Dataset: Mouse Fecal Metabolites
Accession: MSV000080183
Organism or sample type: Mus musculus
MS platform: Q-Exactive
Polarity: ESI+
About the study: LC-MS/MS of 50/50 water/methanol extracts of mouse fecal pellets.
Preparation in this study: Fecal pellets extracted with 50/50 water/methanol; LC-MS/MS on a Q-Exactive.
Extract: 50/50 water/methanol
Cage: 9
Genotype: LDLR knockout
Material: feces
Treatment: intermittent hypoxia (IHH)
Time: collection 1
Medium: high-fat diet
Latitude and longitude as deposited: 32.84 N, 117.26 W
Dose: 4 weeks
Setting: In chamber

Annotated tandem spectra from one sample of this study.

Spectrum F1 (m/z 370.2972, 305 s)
370.3019,4
352.2849,5 = C21H38NO3+
324.2947,4
149.1344,3
149.0980,3
147.1174,4 = C11H15+
135.1171,4 = C10H15+
133.1028,3
123.1185,3
121.1012,8
119.0857,4 = C9H11+
116.0707,8 = C5H10NO2+
109.1013,7 = C8H13+
107.0867,5 = C8H11+
105.0710,3
97.1013,5 = C7H13+
95.0855,11 = C7H11+
93.0698,4 = C7H9+
91.0592,3
90.0549,100 = C3H8NO2+
83.0864,5 = C6H11+
81.0700,10 = C6H9+
79.0552,3
70.0654,8 = C4H8N+
69.0701,7 = C5H9+
67.0551,5 = C5H7+
62.0604,4
55.0551,3
Result: The ion is C21H40NO4+. Likely class: Carboxylic acids and derivatives.

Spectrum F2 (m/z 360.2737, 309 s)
343.2489,10 = C19H35O5+
326.2405,11
325.2369,40 = C19H33O4+
294.2139,25
293.2104,100 = C18H29O3+
276.2032,14
275.1999,56 = C18H27O2+
265.2162,11 = C17H29O2+
257.1895,12 = C18H25O+
247.2053,10 = C17H27O+
167.1067,12 = C10H15O2+
153.0909,13 = C9H13O2+
149.0963,11 = C10H13O+
139.1120,12 = C9H15O+
137.0614,26
137.0477,15
135.1169,11 = C10H15+
135.0805,12 = C9H11O+
133.1013,15 = C10H13+
121.1013,23
119.0857,11 = C9H11+
109.1013,26 = C8H13+
107.0855,12 = C8H11+
95.0855,24 = C7H11+
93.0699,13 = C7H9+
81.0700,26 = C6H9+
69.0702,10 = C5H9+
67.0546,15 = C5H7+
Result: Ion C19H38NO5+, likely [M+NH4]+ of C19H34O5; structure open.

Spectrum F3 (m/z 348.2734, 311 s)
331.1904,17
313.2426,11
282.2145,13
281.2103,53 = C17H29O3+
250.1879,22
249.1846,100 = C16H25O2+
231.1742,12 = C16H23O+
213.1640,12
165.0918,9 = C10H13O2+
161.1322,9 = C12H17+
147.1171,12 = C11H15+
137.0962,11 = C9H13O+
135.1172,16 = C10H15+
133.1017,11 = C10H13+
131.0861,9 = C10H11+
121.1013,31
119.0858,9 = C9H11+
109.1012,14 = C8H13+
107.0856,20 = C8H11+
99.0805,9 = C6H11O+
97.0650,9 = C6H9O+
95.0855,23 = C7H11+
93.0700,19 = C7H9+
83.0864,12 = C6H11+
81.0700,23 = C6H9+
79.0545,9 = C6H7+
69.0702,20 = C5H9+
67.0545,11 = C5H7+
Result: Ion C18H38NO5+, likely [M+NH4]+ of C18H34O5; structure open. Likely class: Fatty Acyls.
Ranked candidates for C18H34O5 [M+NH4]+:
0.11 COC(=O)CCCCCCCC(O)CCCCCCC(=O)OC (in silico)
0.03 COC(=O)CCCCCCCCC(O)CCCCCC(=O)OC (in silico)
0.86 other

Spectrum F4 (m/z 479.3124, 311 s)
479.3143,62 = C29H44NaO4+ (precursor)
340.2918,14
339.2892,100
339.2506,5
306.2786,9
159.1188,5
151.0757,6 = C9H11O2+
149.1326,7 = C11H17+
149.0962,18 = C10H13O+
135.1172,10 = C10H15+
133.1029,6
126.0221,22
123.1172,6 = C9H15+
121.1012,14
111.1169,5 = C8H15+
109.1025,16 = C8H13+
107.0868,9 = C8H11+
97.1013,11 = C7H13+
95.0856,20 = C7H11+
93.0699,7 = C7H9+
83.0856,15 = C6H11+
81.0700,21 = C6H9+
71.0858,8 = C5H11+
69.0702,17 = C5H9+
67.0546,9 = C5H7+
57.0704,8 = C4H9+
57.0340,5 = C3H5O+
55.0547,5 = C4H7+
Result: The ion is C29H44NaO4+. This ion alone may not settle the call.

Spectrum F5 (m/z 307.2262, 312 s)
291.1953,23
277.2152,21
275.1999,32
193.1226,100 = C12H17O2+
161.1324,28 = C12H17+
151.0985,31
147.1170,20 = C11H15+
135.1169,22 = C10H15+
133.1013,19 = C10H13+
125.0963,23 = C8H13O+
121.1014,27
119.0857,25 = C9H11+
109.1012,27 = C8H13+
107.0856,55 = C8H11+
105.0699,20 = C8H9+
99.0805,21 = C6H11O+
97.1012,20 = C7H13+
97.0647,20 = C6H9O+
95.0855,40 = C7H11+
93.0699,32 = C7H9+
89.0597,34
83.0856,20 = C6H11+
81.0700,39 = C6H9+
79.0544,19 = C6H7+
71.0858,39 = C5H11+
69.0702,21 = C5H9+
67.0546,30 = C5H7+
57.0704,18 = C4H9+
Result: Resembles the [M+H-H2O]+ spectrum of FA 18:2;O (m/z 279.2319); the precursor differs by +CO. 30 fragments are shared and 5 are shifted. That gives C19H31O3+. The link is tentative.
